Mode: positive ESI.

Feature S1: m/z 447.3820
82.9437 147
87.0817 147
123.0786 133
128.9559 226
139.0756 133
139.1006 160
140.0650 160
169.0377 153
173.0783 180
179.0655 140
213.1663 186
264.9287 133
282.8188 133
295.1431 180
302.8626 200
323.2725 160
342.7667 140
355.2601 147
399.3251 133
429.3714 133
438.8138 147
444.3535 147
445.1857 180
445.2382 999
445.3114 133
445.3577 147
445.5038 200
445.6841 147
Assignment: No annotation. Eluted at 8.8 min.

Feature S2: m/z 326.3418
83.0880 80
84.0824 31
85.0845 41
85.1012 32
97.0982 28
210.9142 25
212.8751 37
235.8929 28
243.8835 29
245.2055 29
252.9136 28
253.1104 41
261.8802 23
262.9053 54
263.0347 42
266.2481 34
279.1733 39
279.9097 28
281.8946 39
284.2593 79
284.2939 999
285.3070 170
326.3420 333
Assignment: Composition C21H44NO+; not identified further. Eluted at 8.3 min.
Fragment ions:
- 284.2939 C18H38NO+
- 326.3420 C21H44NO+ precursor

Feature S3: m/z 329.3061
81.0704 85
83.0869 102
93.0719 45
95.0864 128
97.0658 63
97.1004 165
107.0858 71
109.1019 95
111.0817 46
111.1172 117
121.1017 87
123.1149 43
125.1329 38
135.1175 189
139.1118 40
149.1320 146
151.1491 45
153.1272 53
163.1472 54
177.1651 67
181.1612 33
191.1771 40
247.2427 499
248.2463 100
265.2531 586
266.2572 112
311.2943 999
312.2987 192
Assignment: Level 3: related to the [M+H]+ ion of Methyl 12-hydroxyoctadecanoate, CCCCCCC(O)CCCCCCCCCCC(=O)OC, with +CH2 (+14.0157 Da). Likely C20H40O3, observed as [M+H]+. Probably one more CH2 (methylated form or homolog); the site is not known. The formula is firmer than the structure. Eluted at 7.5 min.
Fragment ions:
- 81.0704 C6H9+
- 95.0864 C7H11+
- 97.0658 C6H9O+
- 97.1004 C7H13+
- 107.0858 C8H11+
- 109.1019 C8H13+
- 111.1172 C8H15+
- 121.1017 C9H13+
- 125.1329 C9H17+
- 135.1175 C10H15+
- 139.1118 C9H15O+
- 149.1320 C11H17+
- 151.1491 C11H19+
- 153.1272 C10H17O+
- 177.1651 C13H21+
- 247.2427 C18H31+
- 265.2531 C18H33O+
- 311.2943 C20H39O2+

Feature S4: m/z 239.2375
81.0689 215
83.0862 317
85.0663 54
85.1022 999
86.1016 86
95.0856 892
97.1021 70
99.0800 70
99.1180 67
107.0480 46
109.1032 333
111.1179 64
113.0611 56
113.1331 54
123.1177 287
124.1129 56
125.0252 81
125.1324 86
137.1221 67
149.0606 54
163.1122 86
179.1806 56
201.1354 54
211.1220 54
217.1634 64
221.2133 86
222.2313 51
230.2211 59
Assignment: Composition C16H31O+; not identified further. Likely class: Fatty Acyls. Eluted at 7.5 min.
Fragment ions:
- 83.0862 C6H11+
- 85.1022 C6H13+
- 95.0856 C7H11+
- 97.1021 C7H13+
- 99.0800 C6H11O+
- 111.1179 C8H15+
- 113.1331 C8H17+
- 123.1177 C9H15+
- 125.1324 C9H17+
- 179.1806 C13H23+

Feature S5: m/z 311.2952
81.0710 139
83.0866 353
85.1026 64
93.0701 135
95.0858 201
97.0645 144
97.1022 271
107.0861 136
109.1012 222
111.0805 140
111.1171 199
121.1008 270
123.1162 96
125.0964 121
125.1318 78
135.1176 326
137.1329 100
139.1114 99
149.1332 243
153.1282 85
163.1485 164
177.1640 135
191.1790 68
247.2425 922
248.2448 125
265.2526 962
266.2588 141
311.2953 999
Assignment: [M+H]+ of FA 18:1 ethyl ester, C20H38O2; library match, given at the level the spectrum supports. Co-elutes with S3, which gives this ion as a fragment: possibly formed in the source. Eluted at 7.5 min.
Fragment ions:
- 81.0710 C6H9+
- 83.0866 C6H11+
- 93.0701 C7H9+
- 95.0858 C7H11+
- 97.0645 C6H9O+
- 97.1022 C7H13+
- 107.0861 C8H11+
- 109.1012 C8H13+
- 111.0805 C7H11O+
- 111.1171 C8H15+
- 121.1008 C9H13+
- 123.1162 C9H15+
- 125.0964 C8H13O+
- 125.1318 C9H17+
- 135.1176 C10H15+
- 137.1329 C10H17+
- 139.1114 C9H15O+
- 149.1332 C11H17+
- 153.1282 C10H17O+
- 163.1485 C12H19+
- 247.2425 C18H31+
- 265.2526 C18H33O+
- 311.2953 C20H39O2+ precursor

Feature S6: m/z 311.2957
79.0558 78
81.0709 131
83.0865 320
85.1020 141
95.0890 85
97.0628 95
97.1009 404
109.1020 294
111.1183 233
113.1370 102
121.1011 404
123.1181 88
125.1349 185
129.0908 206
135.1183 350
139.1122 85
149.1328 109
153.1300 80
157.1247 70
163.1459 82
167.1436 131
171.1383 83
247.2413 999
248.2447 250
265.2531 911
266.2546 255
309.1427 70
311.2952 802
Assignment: Ion C20H39O2+, likely [M+H]+ of C20H38O2; structure open. Eluted at 7.4 min.
Fragment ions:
- 81.0709 C6H9+
- 83.0865 C6H11+
- 85.1020 C6H13+
- 97.1009 C7H13+
- 109.1020 C8H13+
- 121.1011 C9H13+
- 129.0908 C7H13O2+
- 139.1122 C9H15O+
- 149.1328 C11H17+
- 167.1436 C11H19O+
- 171.1383 C10H19O2+
- 247.2413 C18H31+
- 265.2531 C18H33O+
- 311.2952 C20H39O2+ precursor

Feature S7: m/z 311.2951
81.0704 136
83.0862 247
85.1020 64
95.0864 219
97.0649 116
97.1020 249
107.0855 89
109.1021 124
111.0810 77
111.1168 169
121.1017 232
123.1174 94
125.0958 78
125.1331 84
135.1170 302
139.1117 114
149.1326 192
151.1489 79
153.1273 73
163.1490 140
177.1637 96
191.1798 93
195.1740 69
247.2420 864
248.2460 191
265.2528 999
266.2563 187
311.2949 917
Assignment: FA 18:1 ethyl ester, C20H38O2, [M+H]+ (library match). Possibly an in-source product of S3. Eluted at 7.5 min.
Fragment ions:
- 81.0704 C6H9+
- 83.0862 C6H11+
- 85.1020 C6H13+
- 95.0864 C7H11+
- 97.0649 C6H9O+
- 97.1020 C7H13+
- 107.0855 C8H11+
- 109.1021 C8H13+
- 111.0810 C7H11O+
- 111.1168 C8H15+
- 121.1017 C9H13+
- 123.1174 C9H15+
- 125.0958 C8H13O+
- 125.1331 C9H17+
- 135.1170 C10H15+
- 139.1117 C9H15O+
- 149.1326 C11H17+
- 151.1489 C11H19+
- 153.1273 C10H17O+
- 163.1490 C12H19+
- 195.1740 C13H23O+
- 247.2420 C18H31+
- 265.2528 C18H33O+
- 311.2949 C20H39O2+ precursor

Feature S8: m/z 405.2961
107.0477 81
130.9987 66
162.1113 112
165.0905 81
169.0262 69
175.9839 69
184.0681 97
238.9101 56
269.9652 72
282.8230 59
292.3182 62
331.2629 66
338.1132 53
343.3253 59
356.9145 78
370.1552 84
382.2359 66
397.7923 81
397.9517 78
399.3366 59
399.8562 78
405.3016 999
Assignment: No confident match or formula. Eluted at 8.1 min.

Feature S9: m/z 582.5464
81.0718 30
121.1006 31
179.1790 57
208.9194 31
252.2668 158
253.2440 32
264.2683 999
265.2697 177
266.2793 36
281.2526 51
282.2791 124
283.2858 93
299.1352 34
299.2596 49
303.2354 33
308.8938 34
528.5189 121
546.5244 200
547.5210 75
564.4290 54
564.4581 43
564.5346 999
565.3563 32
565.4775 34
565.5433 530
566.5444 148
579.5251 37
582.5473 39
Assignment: Ion C36H72NO4+, likely [M+H]+ of C36H71NO4; structure open. Likely class: Sphingolipids. Eluted at 8.7 min.
Fragment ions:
- 179.1790 C13H23+
- 264.2683 C18H34N+
- 282.2791 C18H36NO+
- 299.2596 C18H35O3+
- 546.5244 C36H68NO2+
- 564.5346 C36H70NO3+
- 582.5473 C36H72NO4+ precursor

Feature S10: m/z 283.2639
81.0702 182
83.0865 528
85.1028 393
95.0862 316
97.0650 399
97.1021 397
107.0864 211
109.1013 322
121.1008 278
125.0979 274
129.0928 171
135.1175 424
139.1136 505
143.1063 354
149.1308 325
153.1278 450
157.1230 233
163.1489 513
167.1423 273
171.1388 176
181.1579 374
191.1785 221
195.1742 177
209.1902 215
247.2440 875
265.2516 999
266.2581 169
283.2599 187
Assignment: Composition C18H35O2+; not identified further. Eluted at 7.6 min.
Fragment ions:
- 81.0702 C6H9+
- 83.0865 C6H11+
- 95.0862 C7H11+
- 97.0650 C6H9O+
- 97.1021 C7H13+
- 107.0864 C8H11+
- 109.1013 C8H13+
- 121.1008 C9H13+
- 135.1175 C10H15+
- 143.1063 C8H15O2+
- 153.1278 C10H17O+
- 157.1230 C9H17O2+
- 167.1423 C11H19O+
- 171.1388 C10H19O2+
- 181.1579 C12H21O+
- 195.1742 C13H23O+
- 209.1902 C14H25O+
- 265.2516 C18H33O+

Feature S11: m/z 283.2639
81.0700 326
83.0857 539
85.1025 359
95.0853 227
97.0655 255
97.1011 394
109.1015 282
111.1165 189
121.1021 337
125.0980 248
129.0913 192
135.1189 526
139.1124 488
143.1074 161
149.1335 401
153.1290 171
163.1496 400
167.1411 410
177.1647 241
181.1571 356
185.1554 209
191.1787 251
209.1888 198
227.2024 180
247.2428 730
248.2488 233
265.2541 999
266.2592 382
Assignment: Composition C18H35O2+; not identified further. Eluted at 7.6 min.
Fragment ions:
- 81.0700 C6H9+
- 83.0857 C6H11+
- 95.0853 C7H11+
- 97.0655 C6H9O+
- 97.1011 C7H13+
- 109.1015 C8H13+
- 111.1165 C8H15+
- 121.1021 C9H13+
- 129.0913 C7H13O2+
- 139.1124 C9H15O+
- 143.1074 C8H15O2+
- 149.1335 C11H17+
- 247.2428 C18H31+
- 265.2541 C18H33O+

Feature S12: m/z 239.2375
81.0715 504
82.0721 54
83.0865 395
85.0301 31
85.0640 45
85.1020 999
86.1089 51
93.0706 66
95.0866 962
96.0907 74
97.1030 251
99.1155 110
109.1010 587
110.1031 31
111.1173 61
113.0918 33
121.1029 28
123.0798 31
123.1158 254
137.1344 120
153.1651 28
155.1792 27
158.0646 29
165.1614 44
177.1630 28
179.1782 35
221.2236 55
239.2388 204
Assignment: Composition C16H31O+; not identified further. Likely class: Fatty Acyls. Eluted at 7.5 min.
Fragment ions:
- 83.0865 C6H11+
- 85.0640 C5H9O+
- 85.1020 C6H13+
- 93.0706 C7H9+
- 95.0866 C7H11+
- 109.1010 C8H13+
- 111.1173 C8H15+
- 239.2388 C16H31O+ precursor

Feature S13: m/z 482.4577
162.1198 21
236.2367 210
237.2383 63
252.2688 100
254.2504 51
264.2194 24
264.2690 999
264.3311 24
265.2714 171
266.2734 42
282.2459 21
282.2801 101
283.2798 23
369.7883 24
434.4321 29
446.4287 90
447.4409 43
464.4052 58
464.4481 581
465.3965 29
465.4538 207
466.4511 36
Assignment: Head-group and chain ions give ceramide: Cer 18:1;O2/12:0, C30H59NO3, [M+H]+. Double-bond positions are not determined. Eluted at 8.7 min.
Fragment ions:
- 236.2367 C16H30N+
- 252.2688 C17H34N+
- 264.2690 C18H34N+
- 282.2801 C18H36NO+
- 464.4481 C30H58NO2+

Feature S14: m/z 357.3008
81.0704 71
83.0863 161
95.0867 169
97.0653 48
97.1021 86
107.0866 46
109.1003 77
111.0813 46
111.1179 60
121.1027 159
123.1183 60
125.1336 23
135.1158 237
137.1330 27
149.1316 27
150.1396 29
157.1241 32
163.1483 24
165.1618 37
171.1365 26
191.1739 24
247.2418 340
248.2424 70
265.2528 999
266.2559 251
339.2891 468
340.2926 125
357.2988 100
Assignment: Level 3: C21H40O4 | [M+H]+ | MG 18:1 or isomer. Eluted at 7.2 min.
Fragment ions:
- 81.0704 C6H9+
- 83.0863 C6H11+
- 95.0867 C7H11+
- 97.0653 C6H9O+
- 97.1021 C7H13+
- 107.0866 C8H11+
- 111.0813 C7H11O+
- 111.1179 C8H15+
- 125.1336 C9H17+
- 137.1330 C10H17+
- 163.1483 C12H19+
- 247.2418 C18H31+
- 265.2528 C18H33O+
- 339.2891 C21H39O3+
- 357.2988 C21H41O4+ precursor

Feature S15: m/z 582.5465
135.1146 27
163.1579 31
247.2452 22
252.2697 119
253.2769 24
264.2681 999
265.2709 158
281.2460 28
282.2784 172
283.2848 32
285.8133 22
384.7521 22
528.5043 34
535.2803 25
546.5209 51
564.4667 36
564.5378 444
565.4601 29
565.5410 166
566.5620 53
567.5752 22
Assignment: Ion C36H72NO4+, likely [M+H]+ of C36H71NO4; structure open. Eluted at 8.7 min.
Fragment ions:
- 252.2697 C17H34N+
- 264.2681 C18H34N+
- 282.2784 C18H36NO+
- 564.5378 C36H70NO3+

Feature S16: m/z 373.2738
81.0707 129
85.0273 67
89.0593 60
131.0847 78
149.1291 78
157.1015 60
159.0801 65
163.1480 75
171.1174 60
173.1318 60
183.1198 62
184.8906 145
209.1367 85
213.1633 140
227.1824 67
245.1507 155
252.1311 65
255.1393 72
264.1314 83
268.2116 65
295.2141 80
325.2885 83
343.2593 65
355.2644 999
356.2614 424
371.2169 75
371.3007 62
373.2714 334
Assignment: Composition C24H37O3+; not identified further. Likely class: Steroids and steroid derivatives. Eluted at 7.9 min.
Fragment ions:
- 81.0707 C6H9+
- 157.1015 C12H13+
- 159.0801 C11H11O+
- 163.1480 C12H19+
- 171.1174 C13H15+
- 173.1318 C13H17+
- 213.1633 C16H21+
- 355.2644 C24H35O2+
- 373.2714 C24H37O3+ precursor

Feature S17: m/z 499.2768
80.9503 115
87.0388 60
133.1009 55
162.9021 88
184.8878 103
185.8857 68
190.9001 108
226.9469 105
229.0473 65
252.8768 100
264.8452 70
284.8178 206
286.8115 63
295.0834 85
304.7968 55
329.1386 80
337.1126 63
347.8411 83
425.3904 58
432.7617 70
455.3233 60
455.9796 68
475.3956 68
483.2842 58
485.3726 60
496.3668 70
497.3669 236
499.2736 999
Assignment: Not annotated. Eluted at 8.7 min.

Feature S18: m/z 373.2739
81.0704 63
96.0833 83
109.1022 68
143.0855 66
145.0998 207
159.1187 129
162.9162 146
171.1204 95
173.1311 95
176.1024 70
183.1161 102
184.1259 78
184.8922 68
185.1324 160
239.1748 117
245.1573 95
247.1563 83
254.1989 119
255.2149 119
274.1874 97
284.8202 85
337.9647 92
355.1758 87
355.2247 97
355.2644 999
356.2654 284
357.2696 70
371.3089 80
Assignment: Composition C24H37O3+; not identified further. Likely class: Steroids and steroid derivatives. Eluted at 8.3 min.
Fragment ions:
- 81.0704 C6H9+
- 109.1022 C8H13+
- 143.0855 C11H11+
- 183.1161 C14H15+
- 185.1324 C14H17+
- 355.2644 C24H35O2+

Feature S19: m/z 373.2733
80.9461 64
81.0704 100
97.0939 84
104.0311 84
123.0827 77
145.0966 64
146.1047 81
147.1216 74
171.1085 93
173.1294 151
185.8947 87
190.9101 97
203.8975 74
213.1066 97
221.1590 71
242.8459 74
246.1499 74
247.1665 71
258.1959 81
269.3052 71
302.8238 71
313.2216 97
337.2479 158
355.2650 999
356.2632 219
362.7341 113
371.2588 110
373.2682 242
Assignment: Composition C24H37O3+; not identified further. Eluted at 8.3 min.
Fragment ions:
- 81.0704 C6H9+
- 355.2650 C24H35O2+

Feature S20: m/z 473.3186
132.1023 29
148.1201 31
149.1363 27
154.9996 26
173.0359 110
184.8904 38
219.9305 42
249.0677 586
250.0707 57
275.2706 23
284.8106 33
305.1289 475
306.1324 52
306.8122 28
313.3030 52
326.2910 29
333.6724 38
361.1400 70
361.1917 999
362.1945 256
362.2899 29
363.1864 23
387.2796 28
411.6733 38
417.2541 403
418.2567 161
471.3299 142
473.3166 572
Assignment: Ion C29H46O3P+, likely [M+H]+ of C29H45O3P; structure open. Eluted at 8.2 min.
Chance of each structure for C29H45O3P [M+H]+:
- 0.25 CC(C)(C)c1ccc(OP(C)(=O)Oc2ccc(C(C)(C)C)cc2C(C)(C)C)c(C(C)(C)C)c1
- 0.14 bis(2,4-ditert-butylphenyl) methyl phosphite, COP(Oc1ccc(C(C)(C)C)cc1C(C)(C)C)Oc1ccc(C(C)(C)C)cc1C(C)(C)C
- 0.11 Cc1cc(C(C)(C)C)c(OP(O)Oc2ccc(C(C)(C)C)cc2C(C)(C)C)c(C(C)(C)C)c1
- 0.50 none of these
Fragment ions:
- 173.0359 C7H10O3P+
- 249.0677 C13H14O3P+
- 305.1289 C17H22O3P+
- 361.1917 C21H30O3P+
- 417.2541 C25H38O3P+
- 473.3166 C29H46O3P+ precursor

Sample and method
Species: Homo sapiens
MS platform: impact
Sample metadata: clinical group: healthy; extract: ethanol-water (9:1); material: feces; time: day 0; method: C18 reverse phase, ESI positive, Maxis Impact HD
Project: Malawi Legume Study
